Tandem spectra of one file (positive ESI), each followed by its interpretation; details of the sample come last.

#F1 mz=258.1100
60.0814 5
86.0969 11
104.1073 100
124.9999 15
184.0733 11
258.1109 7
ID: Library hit: Glycero-3-phosphocholine; C8H21NO6P; [M]+; OP(=O)(OCC[N+](C)(C)C)OCC(O)CO. Isomers are not excluded. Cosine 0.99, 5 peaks. Observed at 16 s.
Peak formulas, by exact mass: 258.1109 C8H21NO6P+ (precursor) | 184.0733 C5H15NO4P+ (loss of C3H6O2) | 124.9999 C2H6O4P+ (loss of C6H15NO2) | 104.1073 C5H14NO+ (loss of C3H7O5P) | 86.0969 C5H12N+ (loss of C3H9O6P) | 60.0814 C3H10N+ (loss of C5H11O6P)

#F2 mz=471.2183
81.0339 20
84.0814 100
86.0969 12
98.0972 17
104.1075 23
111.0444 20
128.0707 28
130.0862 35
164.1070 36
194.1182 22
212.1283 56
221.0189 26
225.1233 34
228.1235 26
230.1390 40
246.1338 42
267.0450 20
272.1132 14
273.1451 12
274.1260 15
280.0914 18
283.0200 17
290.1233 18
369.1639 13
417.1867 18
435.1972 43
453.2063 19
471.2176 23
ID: Likely formula C18H34N2O12 ([M+H]+, ion C18H35N2O12+). Confidence 0.92. Observed at 16 s.
Peak formulas, by exact mass: 471.2176 C18H35N2O12+ (precursor) | 435.1972 C18H31N2O10+ (loss of 2 H2O) | 417.1867 C18H29N2O9+ (loss of 3 H2O) | 290.1233 C12H20NO7+ (loss of C6H15NO5) | 273.1451 C12H21N2O5+ (loss of C6H14O7) | 246.1338 C11H20NO5+ | 230.1390 C11H20NO4+ | 228.1235 C11H18NO4+ | 225.1233 C11H17N2O3+ | 221.0189 C9H5N2O5+ | 212.1283 C11H18NO3+ | 194.1182 C11H16NO2+ | 164.1070 C10H14NO+ | 130.0862 C6H12NO2+ | 128.0707 C6H10NO2+ | 111.0444 C6H7O2+ | 104.1075 C5H14NO+ | 98.0972 C6H12N+ | 86.0969 C5H12N+ | 84.0814 C5H10N+ | 81.0339 C5H5O+
Ranked candidates for C18H34N2O12 [M+H]+: O=C(O)C(CCCCNCC(=O)C(O)C(O)C(O)CO)NCC(=O)C(O)C(O)C(O)CO 0.44 | NC(CCCCNCC(=O)C(O)C(OC1OC(CO)C(O)C(O)C1O)C(O)CO)C(=O)O 0.11 | NC(CCCCNCC1(O)OCC(O)C(OC2OC(CO)C(O)C(O)C2O)C1O)C(=O)O 0.07 | other 0.38

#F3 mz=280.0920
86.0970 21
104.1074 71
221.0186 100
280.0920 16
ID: Neutral formula C8H20NO6P ([M+Na]+); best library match Glycero-3-phosphocholine, SMILES C(COP(=O)([O-])OCC(O)CO)[N+](C)(C)C. No standard was run, so an isomer is possible. Observed at 16 s.
Peak formulas, by exact mass: 280.0920 C8H20NNaO6P+ (precursor) | 221.0186 C5H11NaO6P+ (loss of C3H9N) | 104.1074 C5H14NO+ choline | 86.0970 C5H12N+ (loss of C3H8NaO6P)

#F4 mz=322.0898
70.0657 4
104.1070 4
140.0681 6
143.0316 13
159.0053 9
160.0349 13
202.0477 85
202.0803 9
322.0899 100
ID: Likely formula C13H17NO7 ([M+Na]+, ion C13H17NNaO7+). Confidence 0.92. Observed at 16 s.
Peak formulas, by exact mass: 322.0899 C13H17NNaO7+ (precursor) | 202.0477 C9H9NNaO3+ (loss of C4H8O4) | 159.0053 C7H4NaO3+ (loss of C6H13NO4) | 143.0316 C4H8NaO4+ (loss of C9H9NO3) | 140.0681 C5H11NNaO2+ (loss of C8H6O5) | 104.1070 C5H14NO+ | 70.0657 C4H8N+

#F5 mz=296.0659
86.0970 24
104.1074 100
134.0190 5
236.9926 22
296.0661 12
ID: Best structure, with high confidence: Glycero-3-phosphocholine, C[N+](C)(C)CCOP(=O)([O-])OCC(O)CO (C8H20NO6P, [M+K]+). Confidence 0.95. Observed at 17 s.
Peak formulas, by exact mass: 296.0661 C8H20KNO6P+ (precursor) | 236.9926 C5H11KO6P+ (loss of C3H9N) | 104.1074 C5H14NO+ choline | 86.0970 C5H12N+
Ranked candidates for C8H20NO6P [M+K]+: Glycero-3-phosphocholine, C[N+](C)(C)CCOP(=O)([O-])OCC(O)CO 0.95 | other 0.05

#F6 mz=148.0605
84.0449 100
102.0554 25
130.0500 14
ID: Level 2: glutamic acid | C5H9NO4 | [M+H]+ | NC(CCC(=O)O)C(=O)O Isomers are not excluded. Belongs to Organic acids and derivatives > Carboxylic acids and derivatives. Observed at 17 s.
Peak formulas, by exact mass: 130.0500 C5H8NO3+ (loss of H2O) | 102.0554 C4H8NO2+ (loss of CH2O2) | 84.0449 C4H6NO+ (loss of CH2O2 + H2O)

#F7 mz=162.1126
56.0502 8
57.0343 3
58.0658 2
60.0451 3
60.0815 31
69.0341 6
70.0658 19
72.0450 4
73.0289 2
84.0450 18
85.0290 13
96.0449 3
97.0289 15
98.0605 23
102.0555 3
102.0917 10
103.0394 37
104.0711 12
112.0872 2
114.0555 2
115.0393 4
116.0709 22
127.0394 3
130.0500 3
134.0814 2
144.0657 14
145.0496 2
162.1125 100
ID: Ion formula C7H16NO3+; adduct and structure open. Confidence 1.00. Observed at 18 s.
Peak formulas, by exact mass: 162.1125 C7H16NO3+ (precursor) | 134.0814 C5H12NO3+ (loss of C2H4) | 116.0709 C5H10NO2+ (loss of C2H6O) | 114.0555 C5H8NO2+ (loss of C2H8O) | 104.0711 C4H10NO2+ (loss of C3H6O) | 103.0394 C4H7O3+ (loss of C3H9N) | 102.0917 C5H12NO+ (loss of C2H4O2) | 102.0555 C4H8NO2+ (loss of C3H8O) | 98.0605 C5H8NO+ (loss of C2H8O2) | 96.0449 C5H6NO+ (loss of C2H10O2) | 85.0290 C4H5O2+ (loss of C3H11NO) | 84.0450 C4H6NO+ (loss of C3H10O2) | 73.0289 C3H5O2+ (loss of C4H11NO) | 72.0450 C3H6NO+ (loss of C4H10O2) | 70.0658 C4H8N+ (loss of C3H8O3) | 69.0341 C4H5O+ (loss of C3H11NO2) | 60.0815 C3H10N+ (loss of C4H6O3) | 60.0451 C2H6NO+ (loss of C5H10O2) | 58.0658 C3H8N+ (loss of C4H8O3) | 57.0343 C3H5O+ (loss of C4H11NO2) | 56.0502 C3H6N+ (loss of C4H10O3)

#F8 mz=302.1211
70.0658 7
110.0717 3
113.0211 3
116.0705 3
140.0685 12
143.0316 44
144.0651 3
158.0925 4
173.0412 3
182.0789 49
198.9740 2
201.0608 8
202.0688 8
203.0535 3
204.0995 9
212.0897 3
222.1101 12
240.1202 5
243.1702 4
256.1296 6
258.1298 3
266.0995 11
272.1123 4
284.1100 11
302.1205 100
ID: Likely formula C11H21NO7 ([M+Na]+, ion C11H21NNaO7+). Confidence 0.96. Observed at 18 s.
Peak formulas, by exact mass: 302.1205 C11H21NNaO7+ (precursor) | 240.1202 C10H19NNaO4+ (loss of CH2O3) | 222.1101 C10H17NNaO3+ (loss of CH4O4) | 212.0897 C8H15NNaO4+ (loss of C3H6O3) | 203.0535 C6H12NaO6+ (loss of C5H9NO) | 202.0688 C6H13NNaO5+ (loss of C5H8O2) | 182.0789 C7H13NNaO3+ (loss of C4H8O4) | 144.0651 C6H10NO3+ (loss of C5H11NaO4) | 143.0316 C4H8NaO4+ (loss of C7H13NO3) | 140.0685 C5H11NNaO2+ (loss of C6H10O5) | 116.0705 C5H10NO2+ (loss of C6H11NaO5) | 113.0211 C3H6NaO3+ (loss of C8H15NO4) | 70.0658 C4H8N+
Ranked candidates for C11H21NO7 [M+Na]+: CC(C)C(NC(C=O)C(O)C(O)C(O)CO)C(=O)O 0.13 | N-(1-deoxy-fructopyranos-1-yl)-valine betaine, CC(C)C(NCC1(O)OCC(O)C(O)C1O)C(=O)O 0.05 | other 0.82

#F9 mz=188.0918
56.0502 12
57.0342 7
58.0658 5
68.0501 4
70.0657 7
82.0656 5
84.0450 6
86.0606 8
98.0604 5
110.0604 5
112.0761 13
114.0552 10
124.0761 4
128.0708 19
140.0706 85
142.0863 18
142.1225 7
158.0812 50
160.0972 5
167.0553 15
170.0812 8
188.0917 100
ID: Ion formula C8H14NO4+; adduct and structure open. Confidence 0.99. Observed at 18 s.
Peak formulas, by exact mass: 188.0917 C8H14NO4+ (precursor) | 170.0812 C8H12NO3+ (loss of H2O) | 160.0972 C7H14NO3+ (loss of CO) | 158.0812 C7H12NO3+ (loss of CH2O) | 142.0863 C7H12NO2+ (loss of CH2O2) | 140.0706 C7H10NO2+ (loss of CH4O2) | 128.0708 C6H10NO2+ (loss of C2H4O2) | 124.0761 C7H10NO+ (loss of CH2O2 + H2O) | 114.0552 C5H8NO2+ (loss of C3H6O2) | 112.0761 C6H10NO+ (loss of C2H4O3) | 110.0604 C6H8NO+ (loss of C2H6O3) | 98.0604 C5H8NO+ (loss of C3H6O3) | 86.0606 C4H8NO+ (loss of C4H6O3) | 84.0450 C4H6NO+ (loss of C4H8O3) | 82.0656 C5H8N+ (loss of C3H6O4) | 70.0657 C4H8N+ (loss of C4H6O4) | 68.0501 C4H6N+ (loss of C4H8O4) | 58.0658 C3H8N+ (loss of C5H6O4) | 57.0342 C3H5O+ (loss of C5H9NO3) | 56.0502 C3H6N+ (loss of C5H8O4)

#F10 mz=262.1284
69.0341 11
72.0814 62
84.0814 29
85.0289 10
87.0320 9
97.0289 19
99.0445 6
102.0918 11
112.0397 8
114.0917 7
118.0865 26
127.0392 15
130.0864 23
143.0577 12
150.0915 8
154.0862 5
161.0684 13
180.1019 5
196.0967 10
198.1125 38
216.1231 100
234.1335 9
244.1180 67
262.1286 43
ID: Ion formula C11H20NO6+; adduct and structure open. Class: Carboxylic acids and derivatives. Confidence 1.00. Observed at 19 s.
Peak formulas, by exact mass: 262.1286 C11H20NO6+ (precursor) | 244.1180 C11H18NO5+ (loss of H2O) | 234.1335 C10H20NO5+ (loss of CO) | 216.1231 C10H18NO4+ (loss of CH2O2) | 198.1125 C10H16NO3+ (loss of CH2O2 + H2O) | 196.0967 C10H14NO3+ (loss of CH6O3) | 180.1019 C10H14NO2+ (loss of CH6O4) | 154.0862 C8H12NO2+ (loss of C3H8O4) | 150.0915 C9H12NO+ (loss of C2H8O5) | 130.0864 C6H12NO2+ (loss of C5H8O4) | 127.0392 C6H7O3+ (loss of C5H13NO3) | 118.0865 C5H12NO2+ (loss of C6H8O4) | 114.0917 C6H12NO+ (loss of C5H8O5) | 112.0397 C5H6NO2+ (loss of C6H14O4) | 102.0918 C5H12NO+ (loss of C6H8O5) | 99.0445 C5H7O2+ (loss of C6H13NO4) | 97.0289 C5H5O2+ (loss of C6H15NO4) | 85.0289 C4H5O2+ (loss of C7H15NO4) | 84.0814 C5H10N+ (loss of C6H10O6) | 72.0814 C4H10N+ (loss of C7H10O6) | 69.0341 C4H5O+ (loss of C7H15NO5)

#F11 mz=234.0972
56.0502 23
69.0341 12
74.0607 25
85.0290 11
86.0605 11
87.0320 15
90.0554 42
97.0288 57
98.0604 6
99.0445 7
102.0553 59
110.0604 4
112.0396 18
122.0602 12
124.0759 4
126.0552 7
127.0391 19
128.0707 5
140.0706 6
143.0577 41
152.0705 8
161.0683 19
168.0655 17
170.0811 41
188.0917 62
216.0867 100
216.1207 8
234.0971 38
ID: Ion formula C9H16NO6+; adduct and structure open. Class: Carboxylic acids and derivatives. Confidence 1.00. Observed at 19 s.
Peak formulas, by exact mass: 234.0971 C9H16NO6+ (precursor) | 216.0867 C9H14NO5+ (loss of H2O) | 188.0917 C8H14NO4+ (loss of CH2O2) | 170.0811 C8H12NO3+ (loss of CH2O2 + H2O) | 168.0655 C8H10NO3+ (loss of CH6O3) | 152.0705 C8H10NO2+ (loss of CH6O4) | 140.0706 C7H10NO2+ (loss of C2H6O4) | 128.0707 C6H10NO2+ (loss of C3H6O4) | 127.0391 C6H7O3+ (loss of C3H9NO3) | 126.0552 C6H8NO2+ (loss of C3H8O4) | 124.0759 C7H10NO+ (loss of C2H6O5) | 122.0602 C7H8NO+ (loss of C2H8O5) | 112.0396 C5H6NO2+ (loss of C4H10O4) | 110.0604 C6H8NO+ (loss of C3H8O5) | 102.0553 C4H8NO2+ (loss of C5H8O4) | 99.0445 C5H7O2+ (loss of C4H9NO4) | 98.0604 C5H8NO+ (loss of C4H8O5) | 97.0288 C5H5O2+ (loss of C4H11NO4) | 90.0554 C3H8NO2+ (loss of C6H8O4) | 86.0605 C4H8NO+ (loss of C5H8O5) | 85.0290 C4H5O2+ (loss of C5H11NO4) | 74.0607 C3H8NO+ (loss of C6H8O5) | 69.0341 C4H5O+ (loss of C5H11NO5) | 56.0502 C3H6N+ (loss of C6H10O6)

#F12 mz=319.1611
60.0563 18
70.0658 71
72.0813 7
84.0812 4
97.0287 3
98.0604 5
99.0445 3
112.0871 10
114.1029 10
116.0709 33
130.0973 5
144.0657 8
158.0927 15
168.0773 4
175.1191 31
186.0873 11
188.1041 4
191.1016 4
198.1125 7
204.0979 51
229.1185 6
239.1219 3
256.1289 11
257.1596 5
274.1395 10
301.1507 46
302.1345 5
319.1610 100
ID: Likely formula C12H22N4O6 ([M+H]+, ion C12H23N4O6+). Class: Carboxylic acids and derivatives. Confidence 0.87. Observed at 19 s.
Peak formulas, by exact mass: 319.1610 C12H23N4O6+ (precursor) | 302.1345 C12H20N3O6+ (loss of NH3) | 301.1507 C12H21N4O5+ (loss of H2O) | 274.1395 C11H20N3O5+ (loss of CH3NO) | 256.1289 C11H18N3O4+ (loss of CH5NO2) | 229.1185 C10H17N2O4+ (loss of C2H6N2O2) | 204.0979 C7H14N3O4+ (loss of C5H9NO2) | 198.1125 C10H16NO3+ (loss of C2H7N3O3) | 188.1041 C7H14N3O3+ (loss of C5H9NO3) | 186.0873 C7H12N3O3+ (loss of C5H11NO3) | 175.1191 C6H15N4O2+ (loss of C6H8O4) | 168.0773 C7H10N3O2+ (loss of C5H13NO4) | 158.0927 C6H12N3O2+ (loss of C6H11NO4) | 144.0657 C6H10NO3+ (loss of C6H13N3O3) | 130.0973 C5H12N3O+ (loss of C7H11NO5) | 116.0709 C5H10NO2+ | 114.1029 C5H12N3+ | 112.0871 C5H10N3+ | 99.0445 C5H7O2+ | 98.0604 C5H8NO+ | 97.0287 C5H5O2+ | 84.0812 C5H10N+ | 72.0813 C4H10N+ | 70.0658 C4H8N+
Ranked candidates for C12H22N4O6 [M+H]+: Imidazolone A, NC(CCCN=C1NC(=O)C(CC(O)C(O)CO)N1)C(=O)O 0.32 | NC1=NC(CC(O)C(O)CO)C(=O)N1CCCC(N)C(=O)O 0.09 | N=C1NC(=O)C(CC(O)C(O)CO)N1CCCC(N)C(=O)O 0.07 | CC1(O)NC(=NCCCC(N)C(=O)O)NC(C)(C(=O)O)C1O 0.04 | other 0.48

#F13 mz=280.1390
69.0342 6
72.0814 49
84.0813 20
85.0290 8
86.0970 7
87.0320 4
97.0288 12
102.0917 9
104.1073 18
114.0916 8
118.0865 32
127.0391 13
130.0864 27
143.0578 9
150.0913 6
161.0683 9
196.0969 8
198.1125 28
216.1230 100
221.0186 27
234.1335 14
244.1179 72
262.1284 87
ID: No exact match. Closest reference: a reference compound, CC(C)(C)C(N)C(=O)OCC(=O)C(O)C(O)C(O)CO ([M+H]+ 294.1547), shifted by -14.0157 (-CH2). Likely C11H21NO7, observed as [M+H]+. Suggests one CH2 fewer (demethylated form or lower homolog). The formula is firmer than the structure. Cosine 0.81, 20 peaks. Observed at 20 s.
Peak formulas, by exact mass: 262.1284 C11H20NO6+ (loss of H2O) | 244.1179 C11H18NO5+ (loss of 2 H2O) | 234.1335 C10H20NO5+ (loss of CH2O2) | 216.1230 C10H18NO4+ (loss of CH2O2 + H2O) | 198.1125 C10H16NO3+ (loss of CH6O4) | 196.0969 C10H14NO3+ (loss of CH8O4) | 150.0913 C9H12NO+ (loss of C2H10O6) | 130.0864 C6H12NO2+ (loss of C5H10O5) | 118.0865 C5H12NO2+ (loss of C6H10O5) | 114.0916 C6H12NO+ (loss of C5H10O6) | 102.0917 C5H12NO+ (loss of C6H10O6) | 97.0288 C5H5O2+ (loss of C6H17NO5) | 86.0970 C5H12N+ (loss of C6H10O7) | 85.0290 C4H5O2+ (loss of C7H17NO5) | 84.0813 C5H10N+ (loss of C6H12O7) | 72.0814 C4H10N+

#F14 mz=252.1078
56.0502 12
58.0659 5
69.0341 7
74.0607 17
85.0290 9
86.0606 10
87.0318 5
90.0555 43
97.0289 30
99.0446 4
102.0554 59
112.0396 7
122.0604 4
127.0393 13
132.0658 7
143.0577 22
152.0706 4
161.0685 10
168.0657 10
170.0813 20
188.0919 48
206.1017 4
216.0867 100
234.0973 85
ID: Likely formula C9H17NO7 ([M+H]+, ion C9H18NO7+). Class: Carboxylic acids and derivatives. Confidence 0.99. Observed at 20 s.
Peak formulas, by exact mass: 234.0973 C9H16NO6+ (loss of H2O) | 216.0867 C9H14NO5+ (loss of 2 H2O) | 188.0919 C8H14NO4+ (loss of CH2O2 + H2O) | 170.0813 C8H12NO3+ (loss of CH6O4) | 168.0657 C8H10NO3+ (loss of CH8O4) | 152.0706 C8H10NO2+ (loss of CH8O5) | 132.0658 C5H10NO3+ (loss of C4H8O4) | 127.0393 C6H7O3+ (loss of C3H11NO4) | 122.0604 C7H8NO+ (loss of C2H10O6) | 112.0396 C5H6NO2+ (loss of C4H12O5) | 102.0554 C4H8NO2+ (loss of C5H10O5) | 99.0446 C5H7O2+ (loss of C4H11NO5) | 97.0289 C5H5O2+ (loss of C4H13NO5) | 90.0555 C3H8NO2+ (loss of C6H10O5) | 86.0606 C4H8NO+ (loss of C5H10O6) | 85.0290 C4H5O2+ (loss of C5H13NO5) | 74.0607 C3H8NO+ (loss of C6H10O6) | 69.0341 C4H5O+ (loss of C5H13NO6) | 58.0659 C3H8N+ (loss of C6H10O7) | 56.0502 C3H6N+ (loss of C6H12O7)
Ranked candidates for C9H17NO7 [M+H]+: N-(1-Deoxy-1-fructosyl)alanine, CC(NCC1(O)OC(CO)C(O)C1O)C(=O)O 0.17 | N-(1-deoxy-fructopyranos-1-yl)-alanine betaine, CC(NCC1(O)OCC(O)C(O)C1O)C(=O)O 0.11 | CC(NCC(=O)C(O)C(O)C(O)CO)C(=O)O 0.06 | CC(NC(C=O)C(O)C(O)C(O)CO)C(=O)O 0.04 | CC(NC1(CO)OCC(O)C(O)C1O)C(=O)O 0.04 | other 0.58

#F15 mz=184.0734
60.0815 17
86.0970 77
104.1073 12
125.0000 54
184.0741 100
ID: Ion formula C5H15NO4P+; adduct and structure open. Confidence 1.00. Observed at 20 s.
Peak formulas, by exact mass: 184.0741 C5H15NO4P+ (precursor) | 125.0000 C2H6O4P+ (loss of C3H9N) | 104.1073 C5H14NO+ (loss of HPO3) | 86.0970 C5H12N+ (loss of H3PO4) | 60.0815 C3H10N+ (loss of C2H5O4P)
Ranked candidates for C5H14NO4P [M]+: Phosphocholine, C[N+](C)(C)CCOP(=O)([O-])O 0.48 | other 0.52

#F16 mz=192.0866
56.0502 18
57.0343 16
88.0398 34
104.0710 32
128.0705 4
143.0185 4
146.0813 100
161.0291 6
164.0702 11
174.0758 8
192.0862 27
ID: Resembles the [M+H]+ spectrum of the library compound (CC(NCC(O)C(O)CO)C(=O)O, m/z 194.1023); the precursor differs by -H2. Formula C7H13NO5, [M+H]+. Treat the relationship as a lead only. Observed at 21 s.
Peak formulas, by exact mass: 192.0862 C7H14NO5+ (precursor) | 174.0758 C7H12NO4+ (loss of H2O) | 146.0813 C6H12NO3+ (loss of CH2O2) | 128.0705 C6H10NO2+ (loss of CH2O2 + H2O) | 104.0710 C4H10NO2+ (loss of C3H4O3) | 88.0398 C3H6NO2+ (loss of C4H8O3) | 56.0502 C3H6N+ (loss of C4H8O5)

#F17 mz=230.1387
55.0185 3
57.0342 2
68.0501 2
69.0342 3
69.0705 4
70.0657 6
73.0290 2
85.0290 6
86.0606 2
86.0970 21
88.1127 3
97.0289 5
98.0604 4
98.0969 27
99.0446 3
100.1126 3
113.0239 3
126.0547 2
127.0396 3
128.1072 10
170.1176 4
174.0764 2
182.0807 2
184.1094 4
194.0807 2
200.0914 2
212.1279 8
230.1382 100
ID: Ion formula C11H20NO4+; adduct and structure open. Confidence 0.99. Observed at 22 s.
Peak formulas, by exact mass: 230.1382 C11H20NO4+ (precursor) | 212.1279 C11H18NO3+ (loss of H2O) | 200.0914 C9H14NO4+ (loss of C2H6) | 182.0807 C9H12NO3+ (loss of C2H8O) | 174.0764 C7H12NO4+ (loss of C4H8) | 170.1176 C9H16NO2+ (loss of C2H4O2) | 128.1072 C7H14NO+ (loss of C4H6O3) | 127.0396 C6H7O3+ (loss of C5H13NO) | 126.0547 C6H8NO2+ (loss of C5H12O2) | 113.0239 C5H5O3+ (loss of C6H15NO) | 100.1126 C6H14N+ (loss of C5H6O4) | 99.0446 C5H7O2+ (loss of C6H13NO2) | 98.0969 C6H12N+ (loss of C5H8O4) | 98.0604 C5H8NO+ (loss of C6H12O3) | 97.0289 C5H5O2+ (loss of C6H15NO2) | 88.1127 C5H14N+ (loss of C6H6O4) | 86.0970 C5H12N+ (loss of C6H8O4) | 86.0606 C4H8NO+ (loss of C7H12O3) | 85.0290 C4H5O2+ (loss of C7H15NO2) | 73.0290 C3H5O2+ (loss of C8H15NO2) | 70.0657 C4H8N+ (loss of C7H12O4) | 69.0705 C5H9+ (loss of C6H11NO4) | 69.0342 C4H5O+ (loss of C7H15NO3) | 68.0501 C4H6N+ (loss of C7H14O4) | 57.0342 C3H5O+ (loss of C8H15NO3) | 55.0185 C3H3O+ (loss of C8H17NO3)

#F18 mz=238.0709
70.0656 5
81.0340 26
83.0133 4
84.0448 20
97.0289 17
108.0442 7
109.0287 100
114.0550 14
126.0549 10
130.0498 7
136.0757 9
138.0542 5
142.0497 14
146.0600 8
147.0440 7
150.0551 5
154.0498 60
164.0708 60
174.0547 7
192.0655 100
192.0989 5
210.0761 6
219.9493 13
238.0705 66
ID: Likely formula C11H11NO5 ([M+H]+, ion C11H12NO5+). Class: Carboxylic acids and derivatives. Confidence 0.80. Observed at 22 s.
Peak formulas, by exact mass: 238.0705 C11H12NO5+ (precursor) | 210.0761 C10H12NO4+ (loss of CO) | 192.0655 C10H10NO3+ (loss of CH2O2) | 174.0547 C10H8NO2+ (loss of CH2O2 + H2O) | 164.0708 C9H10NO2+ (loss of C2H2O3) | 154.0498 C7H8NO3+ (loss of C4H4O2) | 150.0551 C8H8NO2+ (loss of C3H4O3) | 147.0440 C9H7O2+ (loss of C2H5NO3) | 146.0600 C9H8NO+ (loss of C2H4O4) | 142.0497 C6H8NO3+ (loss of C5H4O2) | 136.0757 C8H10NO+ (loss of C3H2O4) | 130.0498 C5H8NO3+ (loss of C6H4O2) | 126.0549 C6H8NO2+ (loss of C5H4O3) | 114.0550 C5H8NO2+ (loss of C6H4O3) | 109.0287 C6H5O2+ (loss of C5H7NO3) | 108.0442 C6H6NO+ (loss of C5H6O4) | 97.0289 C5H5O2+ (loss of C6H7NO3) | 84.0448 C4H6NO+ (loss of C7H6O4) | 83.0133 C4H3O2+ (loss of C7H9NO3) | 81.0340 C5H5O+ (loss of C6H7NO4) | 70.0656 C4H8N+ (loss of C7H4O5)
Ranked candidates for C11H11NO5 [M+H]+: O=C(CN1C(=O)CCC1C(=O)O)c1ccco1 0.38 | other 0.62

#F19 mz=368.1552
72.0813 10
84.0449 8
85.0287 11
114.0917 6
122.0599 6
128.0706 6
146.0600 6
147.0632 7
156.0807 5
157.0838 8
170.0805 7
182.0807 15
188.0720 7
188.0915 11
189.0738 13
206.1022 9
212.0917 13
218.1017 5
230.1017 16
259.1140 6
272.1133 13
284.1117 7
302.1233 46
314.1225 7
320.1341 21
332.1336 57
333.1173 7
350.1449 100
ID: Ion formula C14H26NO10+; adduct and structure open. Class: Organooxygen compounds. Confidence 0.97. Observed at 22 s.
Peak formulas, by exact mass: 350.1449 C14H24NO9+ (loss of H2O) | 320.1341 C13H22NO8+ (loss of CH4O2) | 302.1233 C13H20NO7+ (loss of CH6O3) | 272.1133 C12H18NO6+ (loss of C2H8O4) | 206.1022 C8H16NO5+ (loss of C6H10O5) | 188.0915 C8H14NO4+ (loss of C6H12O6) | 188.0720 C11H10NO2+ (loss of C3H16O8) | 182.0807 C9H12NO3+ (loss of C5H14O7) | 156.0807 C11H10N+ | 146.0600 C9H8NO+ | 128.0706 C6H10NO2+ | 122.0599 C7H8NO+ | 114.0917 C6H12NO+ | 85.0287 C4H5O2+ | 84.0449 C4H6NO+ | 72.0813 C4H10N+

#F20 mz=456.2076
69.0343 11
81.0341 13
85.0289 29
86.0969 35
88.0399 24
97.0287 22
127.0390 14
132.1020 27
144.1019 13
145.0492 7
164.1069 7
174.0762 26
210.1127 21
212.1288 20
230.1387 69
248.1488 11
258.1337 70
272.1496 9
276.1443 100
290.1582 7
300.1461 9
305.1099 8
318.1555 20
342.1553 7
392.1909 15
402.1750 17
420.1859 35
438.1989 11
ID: Likely formula C18H33NO12 ([M+H]+, ion C18H34NO12+). Confidence 0.98. Observed at 22 s.
Peak formulas, by exact mass: 438.1989 C18H32NO11+ (loss of H2O) | 342.1553 C16H24NO7+ (loss of C2H10O5) | 318.1555 C14H24NO7+ (loss of C4H10O5) | 276.1443 C12H22NO6+ (loss of C6H12O6) | 272.1496 C13H22NO5+ (loss of C5H12O7) | 258.1337 C12H20NO5+ (loss of C6H14O7) | 230.1387 C11H20NO4+ | 212.1288 C11H18NO3+ | 210.1127 C11H16NO3+ | 174.0762 C7H12NO4+ | 164.1069 C10H14NO+ | 145.0492 C6H9O4+ | 144.1019 C7H14NO2+ | 132.1020 C6H14NO2+ | 127.0390 C6H7O3+ | 97.0287 C5H5O2+ | 88.0399 C3H6NO2+ | 86.0969 C5H12N+ | 85.0289 C4H5O2+ | 81.0341 C5H5O+ | 69.0343 C4H5O+

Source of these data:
The study covers: Botrytis cinerea, Bacillus subtilis
Instrument: Q Exactive HF
Preparation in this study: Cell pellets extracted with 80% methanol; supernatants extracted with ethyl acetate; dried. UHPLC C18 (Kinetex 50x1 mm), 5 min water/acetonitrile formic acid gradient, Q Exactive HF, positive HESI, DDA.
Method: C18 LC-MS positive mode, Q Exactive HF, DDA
Study: Botrytis-Bacillus - Interaction
Repository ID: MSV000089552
